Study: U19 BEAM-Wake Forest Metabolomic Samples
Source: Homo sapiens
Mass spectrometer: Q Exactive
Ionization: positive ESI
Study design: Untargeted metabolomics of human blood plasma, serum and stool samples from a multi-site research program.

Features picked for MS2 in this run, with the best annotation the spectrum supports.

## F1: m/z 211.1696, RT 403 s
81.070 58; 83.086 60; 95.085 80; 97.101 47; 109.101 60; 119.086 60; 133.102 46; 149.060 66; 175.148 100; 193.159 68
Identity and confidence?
Likely formula C13H22O2 ([M+H]+, ion C13H23O2+). (p = 0.88)

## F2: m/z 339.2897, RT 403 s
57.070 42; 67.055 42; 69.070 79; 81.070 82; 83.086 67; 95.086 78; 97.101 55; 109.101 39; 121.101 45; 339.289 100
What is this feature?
The ion is C21H39O3+. Class: Glycerolipids. (p = 1.00)

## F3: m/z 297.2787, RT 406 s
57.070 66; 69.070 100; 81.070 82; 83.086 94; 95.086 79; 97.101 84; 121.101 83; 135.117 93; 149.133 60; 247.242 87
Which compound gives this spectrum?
The ion is C19H37O2+. Class: Fatty Acyls. (p = 1.00)

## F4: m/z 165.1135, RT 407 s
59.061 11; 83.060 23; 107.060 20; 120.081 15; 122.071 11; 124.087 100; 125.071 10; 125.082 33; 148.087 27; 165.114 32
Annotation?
The ion is C8H13N4+. (p = 1.00)

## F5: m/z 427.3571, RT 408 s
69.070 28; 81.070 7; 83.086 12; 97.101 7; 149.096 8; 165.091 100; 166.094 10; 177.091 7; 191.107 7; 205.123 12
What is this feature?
The ion is C29H47O2+. Class: Prenol lipids. (p = 0.99)

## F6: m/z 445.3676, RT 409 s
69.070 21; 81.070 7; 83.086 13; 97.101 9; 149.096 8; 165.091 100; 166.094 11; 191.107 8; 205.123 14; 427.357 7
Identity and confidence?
The ion is C29H49O3+. Class: Prenol lipids. (p = 1.00)

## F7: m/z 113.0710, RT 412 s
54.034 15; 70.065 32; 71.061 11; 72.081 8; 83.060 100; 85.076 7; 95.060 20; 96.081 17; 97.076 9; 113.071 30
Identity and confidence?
Likely formula C5H8N2O ([M+H]+, ion C5H9N2O+). (p = 0.77)

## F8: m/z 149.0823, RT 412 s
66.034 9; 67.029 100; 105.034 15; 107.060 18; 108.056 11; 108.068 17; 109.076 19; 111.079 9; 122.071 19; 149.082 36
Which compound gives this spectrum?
The ion is C7H9N4+. (p = 1.00)

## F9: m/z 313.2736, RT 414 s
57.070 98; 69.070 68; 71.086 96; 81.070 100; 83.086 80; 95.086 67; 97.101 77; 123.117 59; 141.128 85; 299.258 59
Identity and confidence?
The ion is C19H37O3+. Class: Fatty Acyls. (p = 1.00)

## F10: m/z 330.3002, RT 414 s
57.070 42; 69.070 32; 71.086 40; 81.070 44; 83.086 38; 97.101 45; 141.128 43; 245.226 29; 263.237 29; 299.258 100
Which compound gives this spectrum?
The ion is C19H40NO3+. (p = 1.00)

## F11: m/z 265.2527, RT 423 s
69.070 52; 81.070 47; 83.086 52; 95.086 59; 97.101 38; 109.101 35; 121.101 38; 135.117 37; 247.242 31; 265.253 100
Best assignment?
The ion is C18H33O+. Class: Fatty Acyls. (p = 1.00)

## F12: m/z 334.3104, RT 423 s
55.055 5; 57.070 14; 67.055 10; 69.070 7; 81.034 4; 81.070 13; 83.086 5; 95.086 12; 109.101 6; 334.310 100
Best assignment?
The ion is C22H40NO+. Class: Fatty Acyls. (p = 1.00)
